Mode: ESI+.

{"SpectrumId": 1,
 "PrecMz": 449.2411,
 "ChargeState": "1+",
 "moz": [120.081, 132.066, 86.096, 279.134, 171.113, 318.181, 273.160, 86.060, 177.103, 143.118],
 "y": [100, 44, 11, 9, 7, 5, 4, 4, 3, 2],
 "annotation": ["C8H10N+", "C5H10NO3+", "C5H12N+", "C14H19N2O4+", "C8H15N2O2+", "C17H24N3O3+", "C16H21N2O2+", "C4H8NO+", "", ""]}
Result: Likely formula C22H32N4O6 ([M+H]+, ion C22H33N4O6+). (p = 1.00). It comes off at 3.6 min.
Possible structures for C22H32N4O6 [M+H]+ (probability): CC(C)CC(N)C(=O)NCC(=O)NC(Cc1ccccc1)C(=O)N1CC(O)CC1C(=O)O (in silico): 17%; something else: 83%

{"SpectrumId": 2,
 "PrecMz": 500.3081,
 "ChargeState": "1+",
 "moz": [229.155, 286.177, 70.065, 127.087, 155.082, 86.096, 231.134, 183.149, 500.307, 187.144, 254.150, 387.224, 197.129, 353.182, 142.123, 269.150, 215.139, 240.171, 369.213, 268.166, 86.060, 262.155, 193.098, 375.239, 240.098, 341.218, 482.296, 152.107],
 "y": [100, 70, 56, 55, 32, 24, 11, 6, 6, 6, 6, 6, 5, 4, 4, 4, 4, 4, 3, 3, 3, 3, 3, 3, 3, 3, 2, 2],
 "annotation": ["C11H21N2O3+", "C13H24N3O4+", "C4H8N+", "", "", "C5H12N+", "C10H19N2O4+", "C10H19N2O+", "C23H42N5O7+ precursor", "C9H19N2O2+", "C12H20N3O3+", "C17H31N4O6+", "C10H17N2O2+", "C16H25N4O5+", "C8H16NO+", "", "", "", "", "", "", "", "", "", "", "", "", ""]}
Result: Likely formula C23H41N5O7 ([M+H]+, ion C23H42N5O7+). (p = 1.00). It comes off at 3.6 min.

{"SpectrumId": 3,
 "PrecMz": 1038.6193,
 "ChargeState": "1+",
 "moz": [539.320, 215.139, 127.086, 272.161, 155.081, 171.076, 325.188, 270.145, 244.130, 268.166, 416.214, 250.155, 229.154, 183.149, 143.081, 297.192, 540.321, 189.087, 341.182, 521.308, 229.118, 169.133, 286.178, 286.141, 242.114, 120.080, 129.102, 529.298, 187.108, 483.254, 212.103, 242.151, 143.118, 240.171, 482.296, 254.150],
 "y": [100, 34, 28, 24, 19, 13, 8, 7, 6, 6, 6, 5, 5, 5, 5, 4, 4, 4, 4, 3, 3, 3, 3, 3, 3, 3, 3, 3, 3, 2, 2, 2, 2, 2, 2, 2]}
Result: Unknown. It comes off at 3.6 min.

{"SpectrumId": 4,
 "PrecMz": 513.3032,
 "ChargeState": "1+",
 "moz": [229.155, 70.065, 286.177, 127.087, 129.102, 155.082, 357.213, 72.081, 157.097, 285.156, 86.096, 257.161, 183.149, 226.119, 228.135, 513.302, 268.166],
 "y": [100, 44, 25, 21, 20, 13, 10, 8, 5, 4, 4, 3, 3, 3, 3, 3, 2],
 "annotation": ["C11H21N2O3+", "C4H8N+", "C13H24N3O4+", "", "C6H13N2O+", "", "C16H29N4O5+", "C4H10N+", "C7H13N2O2+", "C12H21N4O4+", "", "", "", "", "", "C23H41N6O7+ precursor", ""]}
Result: Likely formula C23H40N6O7 ([M+H]+, ion C23H41N6O7+). (p = 0.99). It comes off at 3.6 min.

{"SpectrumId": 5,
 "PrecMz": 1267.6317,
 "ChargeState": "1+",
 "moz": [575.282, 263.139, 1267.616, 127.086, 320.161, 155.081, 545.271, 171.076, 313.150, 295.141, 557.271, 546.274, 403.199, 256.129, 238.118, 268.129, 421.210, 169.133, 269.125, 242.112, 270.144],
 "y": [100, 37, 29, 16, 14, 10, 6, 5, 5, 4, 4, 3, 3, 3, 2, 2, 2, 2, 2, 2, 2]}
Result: No annotation. It comes off at 3.7 min.

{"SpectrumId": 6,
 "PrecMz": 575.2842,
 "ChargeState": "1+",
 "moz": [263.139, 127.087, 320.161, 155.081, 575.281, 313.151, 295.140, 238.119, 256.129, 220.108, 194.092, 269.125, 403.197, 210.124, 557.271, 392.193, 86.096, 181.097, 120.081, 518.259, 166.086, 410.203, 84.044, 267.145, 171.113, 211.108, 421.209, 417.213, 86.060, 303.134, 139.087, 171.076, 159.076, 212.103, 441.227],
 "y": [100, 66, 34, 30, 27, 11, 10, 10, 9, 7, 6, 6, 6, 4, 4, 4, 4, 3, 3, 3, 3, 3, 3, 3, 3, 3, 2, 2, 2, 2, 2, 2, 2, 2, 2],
 "annotation": ["C14H19N2O3+", "", "C16H22N3O4+", "", "C27H39N6O8+ precursor", "C13H21N4O5+", "C13H19N4O4+", "C11H16N3O3+", "C11H18N3O4+", "C11H14N3O2+", "C9H12N3O2+", "C11H17N4O4+", "C20H27N4O5+", "C10H16N3O2+", "", "", "", "", "", "", "", "", "", "", "", "", "", "", "", "", "", "", "", "", ""]}
Result: Likely formula C27H38N6O8 ([M+H]+, ion C27H39N6O8+). Class: Polypeptides. (p = 0.99). It comes off at 3.7 min.
Possible structures for C27H38N6O8 [M+H]+ (probability): CC(O)C(NC(=O)C1CCCN1C(=O)CN)C(=O)NCC(=O)N1CCCC1C(=O)NC(Cc1ccccc1)C(=O)O (in silico): 16%; something else: 84%

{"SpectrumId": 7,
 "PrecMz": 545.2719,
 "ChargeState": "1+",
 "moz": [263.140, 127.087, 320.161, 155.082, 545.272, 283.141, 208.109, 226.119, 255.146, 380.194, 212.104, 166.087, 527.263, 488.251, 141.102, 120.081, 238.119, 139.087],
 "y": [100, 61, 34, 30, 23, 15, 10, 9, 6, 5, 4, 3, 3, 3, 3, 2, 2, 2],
 "annotation": ["C14H19N2O3+", "", "C16H22N3O4+", "", "C26H37N6O7+ precursor", "C12H19N4O4+", "C10H14N3O2+", "C10H16N3O3+", "C11H19N4O3+", "", "C9H14N3O3+", "", "", "", "", "", "", ""]}
Result: Likely formula C26H36N6O7 ([M+H]+, ion C26H37N6O7+). (p = 1.00). It comes off at 3.7 min.
Possible structures for C26H36N6O7 [M+H]+ (probability): CC(NC(=O)C1CCCN1C(=O)CN)C(=O)NCC(=O)N1CCCC1C(=O)NC(Cc1ccccc1)C(=O)O (in silico): 19%; something else: 81%

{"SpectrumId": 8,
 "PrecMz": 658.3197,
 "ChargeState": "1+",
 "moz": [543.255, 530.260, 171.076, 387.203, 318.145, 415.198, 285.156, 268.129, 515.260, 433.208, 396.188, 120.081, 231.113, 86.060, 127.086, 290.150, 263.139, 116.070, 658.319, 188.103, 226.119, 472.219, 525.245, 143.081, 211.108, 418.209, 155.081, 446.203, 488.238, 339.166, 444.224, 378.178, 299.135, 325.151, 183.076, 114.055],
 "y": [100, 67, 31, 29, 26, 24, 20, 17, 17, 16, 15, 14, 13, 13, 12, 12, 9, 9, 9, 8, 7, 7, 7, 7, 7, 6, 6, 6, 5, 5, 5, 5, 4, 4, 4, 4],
 "annotation": ["C26H35N6O7+", "C26H36N5O7+", "C7H11N2O3+", "C20H27N4O4+", "", "", "C12H21N4O4+", "C12H18N3O4+", "C25H35N6O6+", "C21H29N4O6+", "C17H26N5O6+", "C8H10N+", "C13H15N2O2+", "C4H8NO+", "", "C15H20N3O3+", "C14H19N2O3+", "C5H10NO2+", "C31H44N7O9+ precursor", "C7H14N3O3+", "C10H16N3O3+", "C23H30N5O6+", "C26H33N6O6+", "C6H11N2O2+", "C10H15N2O3+", "C20H28N5O5+", "", "C21H28N5O6+", "", "", "", "", "", "", "C8H11N2O3+", "C5H8NO2+"]}
Result: Likely formula C31H43N7O9 ([M+H]+, ion C31H44N7O9+). Class: Polypeptides. (p = 0.99). It comes off at 3.7 min.

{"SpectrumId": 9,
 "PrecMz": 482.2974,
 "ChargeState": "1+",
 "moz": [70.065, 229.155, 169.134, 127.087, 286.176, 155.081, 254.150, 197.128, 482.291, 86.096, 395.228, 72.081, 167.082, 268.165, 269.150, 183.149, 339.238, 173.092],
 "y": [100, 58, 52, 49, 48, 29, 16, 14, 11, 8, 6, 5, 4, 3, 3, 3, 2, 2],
 "annotation": ["C4H8N+", "C11H21N2O3+", "C9H17N2O+", "", "C13H24N3O4+", "", "C12H20N3O3+", "C10H17N2O2+", "", "C5H12N+", "C19H31N4O5+", "C4H10N+", "C8H11N2O2+", "", "", "", "", ""]}
Result: Likely formula C23H39N5O6 ([M+H]+, ion C23H40N5O6+). (p = 0.99). It comes off at 3.7 min.

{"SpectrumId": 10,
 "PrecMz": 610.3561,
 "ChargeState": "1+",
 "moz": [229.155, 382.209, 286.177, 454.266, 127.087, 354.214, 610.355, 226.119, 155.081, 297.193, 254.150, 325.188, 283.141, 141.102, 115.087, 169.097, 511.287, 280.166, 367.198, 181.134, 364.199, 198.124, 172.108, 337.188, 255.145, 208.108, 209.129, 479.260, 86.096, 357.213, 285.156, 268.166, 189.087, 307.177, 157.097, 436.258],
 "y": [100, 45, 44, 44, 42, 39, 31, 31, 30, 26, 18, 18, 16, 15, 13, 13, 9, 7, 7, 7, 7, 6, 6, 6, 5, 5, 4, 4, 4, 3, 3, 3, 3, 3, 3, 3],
 "annotation": ["C11H21N2O3+", "C17H28N5O5+", "", "C21H36N5O6+", "", "", "C28H48N7O8+ precursor", "C10H16N3O3+", "", "C14H25N4O3+", "C12H20N3O3+", "C15H25N4O4+", "C12H19N4O4+", "C7H13N2O+", "C5H11N2O+", "C8H13N2O2+", "C23H39N6O7+", "C14H22N3O3+", "C17H27N4O5+", "C10H17N2O+", "C17H26N5O4+", "C9H16N3O2+", "C7H14N3O2+", "C16H25N4O4+", "C11H19N4O3+", "C10H14N3O2+", "C11H17N2O2+", "C22H35N6O6+", "C5H12N+", "", "", "", "", "", "", ""]}
Result: Likely formula C28H47N7O8 ([M+H]+, ion C28H48N7O8+). Class: Polypeptides. (p = 0.99). It comes off at 3.8 min.

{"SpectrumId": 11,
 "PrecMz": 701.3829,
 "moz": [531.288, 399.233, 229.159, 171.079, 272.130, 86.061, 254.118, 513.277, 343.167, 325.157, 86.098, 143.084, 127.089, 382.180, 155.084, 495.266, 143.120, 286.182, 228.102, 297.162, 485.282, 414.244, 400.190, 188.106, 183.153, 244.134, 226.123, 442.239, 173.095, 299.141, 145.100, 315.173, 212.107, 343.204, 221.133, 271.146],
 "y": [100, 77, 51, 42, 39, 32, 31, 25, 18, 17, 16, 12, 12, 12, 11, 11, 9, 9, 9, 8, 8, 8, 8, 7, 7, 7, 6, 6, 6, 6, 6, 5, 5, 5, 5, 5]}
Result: Unassigned. It comes off at 3.8 min.

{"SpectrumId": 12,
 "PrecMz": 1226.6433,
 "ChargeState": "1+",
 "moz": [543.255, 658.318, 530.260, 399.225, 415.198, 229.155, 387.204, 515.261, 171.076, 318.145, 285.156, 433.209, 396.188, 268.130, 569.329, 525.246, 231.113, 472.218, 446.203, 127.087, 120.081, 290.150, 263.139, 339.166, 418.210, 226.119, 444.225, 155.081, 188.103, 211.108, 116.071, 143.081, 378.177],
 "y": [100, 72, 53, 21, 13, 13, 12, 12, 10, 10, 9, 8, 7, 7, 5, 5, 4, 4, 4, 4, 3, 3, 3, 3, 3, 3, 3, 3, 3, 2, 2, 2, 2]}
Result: No annotation. It comes off at 3.8 min.

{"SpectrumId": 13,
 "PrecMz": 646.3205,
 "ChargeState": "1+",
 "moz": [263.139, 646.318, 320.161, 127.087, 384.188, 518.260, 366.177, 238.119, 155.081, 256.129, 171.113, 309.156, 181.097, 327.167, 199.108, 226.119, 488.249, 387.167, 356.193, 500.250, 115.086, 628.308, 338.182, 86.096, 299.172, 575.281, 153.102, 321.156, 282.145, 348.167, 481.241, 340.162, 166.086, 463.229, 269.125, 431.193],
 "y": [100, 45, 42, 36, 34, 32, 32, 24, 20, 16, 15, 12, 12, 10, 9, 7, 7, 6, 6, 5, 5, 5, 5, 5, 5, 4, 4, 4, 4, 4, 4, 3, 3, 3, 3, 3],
 "annotation": ["C14H19N2O3+", "C30H44N7O9+ precursor", "", "", "C16H26N5O6+", "C25H36N5O7+", "", "C11H16N3O3+", "", "C11H18N3O4+", "C8H15N2O2+", "C14H21N4O4+", "C9H13N2O2+", "", "C9H15N2O3+", "C10H16N3O3+", "C24H34N5O6+", "C19H23N4O5+", "", "C25H34N5O6+", "C5H11N2O+", "C30H42N7O8+", "", "C5H12N+", "C13H23N4O4+", "C27H39N6O8+", "C8H13N2O+", "C15H21N4O4+", "", "", "", "", "", "", "", ""]}
Result: Likely formula C30H43N7O9 ([M+H]+, ion C30H44N7O9+). Class: Polypeptides. (p = 0.99). It comes off at 3.8 min.
Possible structures for C30H43N7O9 [M+H]+ (probability): CC(N)C(=O)NCC(=O)N1CCCC1C(=O)NC(C(=O)NCC(=O)N1CCCC1C(=O)NC(Cc1ccccc1)C(=O)O)C(C)O (in silico): 11%; something else: 89%

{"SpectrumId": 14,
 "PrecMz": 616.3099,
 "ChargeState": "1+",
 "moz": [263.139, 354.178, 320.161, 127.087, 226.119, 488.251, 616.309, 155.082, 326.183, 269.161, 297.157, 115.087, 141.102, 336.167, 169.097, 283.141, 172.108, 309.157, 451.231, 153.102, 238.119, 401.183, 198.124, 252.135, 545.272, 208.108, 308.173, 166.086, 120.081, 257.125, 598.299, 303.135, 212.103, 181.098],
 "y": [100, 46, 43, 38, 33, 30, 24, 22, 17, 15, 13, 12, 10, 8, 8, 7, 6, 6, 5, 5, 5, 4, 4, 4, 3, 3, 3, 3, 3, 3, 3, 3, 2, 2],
 "annotation": ["C14H19N2O3+", "C15H24N5O5+", "", "", "C10H16N3O3+", "C24H34N5O6+", "C29H42N7O8+ precursor", "", "C14H24N5O4+", "C12H21N4O3+", "C13H21N4O4+", "C5H11N2O+", "C7H13N2O+", "C15H22N5O4+", "C8H13N2O2+", "C12H19N4O4+", "C7H14N3O2+", "C14H21N4O4+", "C20H31N6O6+", "C8H13N2O+", "C11H16N3O3+", "C20H25N4O5+", "C9H16N3O2+", "", "", "", "", "", "", "", "", "", "", ""]}
Result: Likely formula C29H41N7O8 ([M+H]+, ion C29H42N7O8+). (p = 1.00). It comes off at 3.8 min.
Possible structures for C29H41N7O8 [M+H]+ (probability): CC(N)C(=O)NCC(=O)N1CCCC1C(=O)NC(C)C(=O)NCC(=O)N1CCCC1C(=O)NC(Cc1ccccc1)C(=O)O (in silico): 11%; something else: 89%

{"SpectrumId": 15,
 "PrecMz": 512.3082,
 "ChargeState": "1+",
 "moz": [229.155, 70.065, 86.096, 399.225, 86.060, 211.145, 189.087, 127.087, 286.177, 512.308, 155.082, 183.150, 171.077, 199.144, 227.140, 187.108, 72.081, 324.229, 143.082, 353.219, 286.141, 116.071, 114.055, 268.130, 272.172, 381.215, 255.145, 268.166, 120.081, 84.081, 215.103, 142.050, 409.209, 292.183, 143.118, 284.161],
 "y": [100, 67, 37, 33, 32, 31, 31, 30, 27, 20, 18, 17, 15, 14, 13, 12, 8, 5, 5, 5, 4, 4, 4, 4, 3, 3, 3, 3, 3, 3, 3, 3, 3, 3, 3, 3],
 "annotation": ["C11H21N2O3+", "C4H8N+", "C5H12N+", "", "C4H8NO+", "C11H19N2O2+", "C7H13N2O4+", "", "C13H24N3O4+", "C24H42N5O7+ precursor", "", "C10H19N2O+", "C7H11N2O3+", "C10H19N2O2+", "C11H19N2O3+", "C8H15N2O3+", "C4H10N+", "C17H30N3O3+", "C6H11N2O2+", "C17H29N4O4+", "", "C5H10NO2+", "C5H8NO2+", "", "", "", "", "", "", "", "", "", "", "", "", ""]}
Result: Likely formula C24H41N5O7 ([M+H]+, ion C24H42N5O7+). Class: Polypeptides. (p = 0.97). It comes off at 3.8 min.

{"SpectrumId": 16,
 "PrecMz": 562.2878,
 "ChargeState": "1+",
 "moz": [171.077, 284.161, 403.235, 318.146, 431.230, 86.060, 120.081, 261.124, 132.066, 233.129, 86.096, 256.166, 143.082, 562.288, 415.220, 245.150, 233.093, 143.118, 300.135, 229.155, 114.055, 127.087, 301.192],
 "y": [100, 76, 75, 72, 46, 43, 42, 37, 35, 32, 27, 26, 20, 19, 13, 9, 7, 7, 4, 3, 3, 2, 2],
 "annotation": ["C7H11N2O3+", "C13H22N3O4+", "C21H31N4O4+", "C16H20N3O4+", "C22H31N4O5+", "C4H8NO+", "C8H10N+", "C14H17N2O3+", "C5H10NO3+", "C13H17N2O2+", "C5H12N+", "C12H22N3O3+", "C6H11N2O2+", "C27H40N5O8+ precursor", "", "C11H21N2O4+", "C12H13N2O3+", "C7H15N2O+", "", "", "", "", ""]}
Result: Likely formula C27H39N5O8 ([M+H]+, ion C27H40N5O8+). (p = 0.98). It comes off at 3.8 min.

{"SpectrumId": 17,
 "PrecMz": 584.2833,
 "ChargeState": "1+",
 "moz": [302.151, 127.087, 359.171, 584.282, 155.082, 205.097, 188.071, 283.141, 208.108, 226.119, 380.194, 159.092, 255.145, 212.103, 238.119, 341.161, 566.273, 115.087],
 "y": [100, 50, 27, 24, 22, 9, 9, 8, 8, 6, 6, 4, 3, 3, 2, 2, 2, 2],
 "annotation": ["C16H20N3O3+", "", "C18H23N4O4+", "C28H38N7O7+ precursor", "", "C11H13N2O2+", "C11H10NO2+", "C12H19N4O4+", "C10H14N3O2+", "C10H16N3O3+", "C17H26N5O5+", "C10H11N2+", "", "", "", "", "", ""]}
Result: Likely formula C28H37N7O7 ([M+H]+, ion C28H38N7O7+). Class: Polypeptides. (p = 1.00). It comes off at 3.8 min.
Possible structures for C28H37N7O7 [M+H]+ (probability): CC(NC(=O)C1CCCN1C(=O)CN)C(=O)NCC(=O)N1CCCC1C(=O)NC(Cc1c[nH]c2ccccc12)C(=O)O (in silico): 11%; something else: 89%

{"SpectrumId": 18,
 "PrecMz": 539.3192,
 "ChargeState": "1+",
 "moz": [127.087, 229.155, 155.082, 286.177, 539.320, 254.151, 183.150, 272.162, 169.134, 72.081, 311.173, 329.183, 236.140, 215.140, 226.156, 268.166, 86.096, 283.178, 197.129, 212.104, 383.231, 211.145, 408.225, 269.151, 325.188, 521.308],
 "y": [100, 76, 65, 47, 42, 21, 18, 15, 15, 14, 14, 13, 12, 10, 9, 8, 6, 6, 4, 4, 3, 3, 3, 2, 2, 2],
 "annotation": ["", "C11H21N2O3+", "", "C13H24N3O4+", "C25H43N6O7+ precursor", "C12H20N3O3+", "C10H19N2O+", "C12H22N3O4+", "C9H17N2O+", "C4H10N+", "C14H23N4O4+", "C14H25N4O5+", "C12H18N3O2+", "C10H19N2O3+", "C11H20N3O2+", "C13H22N3O3+", "C5H12N+", "C13H23N4O3+", "C10H17N2O2+", "C9H14N3O3+", "", "", "", "", "", ""]}
Result: Likely formula C25H42N6O7 ([M+H]+, ion C25H43N6O7+). (p = 0.98). It comes off at 3.8 min.

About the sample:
Source: Burkholderia
Acquired on: Orbitrap ID-X
Study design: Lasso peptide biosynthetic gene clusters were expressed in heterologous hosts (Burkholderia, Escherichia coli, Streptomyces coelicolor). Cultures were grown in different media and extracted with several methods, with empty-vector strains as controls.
Run details: extract: XAD resin; method: Orbitrap ID-X LC-MS/MS; medium: 2S4G
Dataset: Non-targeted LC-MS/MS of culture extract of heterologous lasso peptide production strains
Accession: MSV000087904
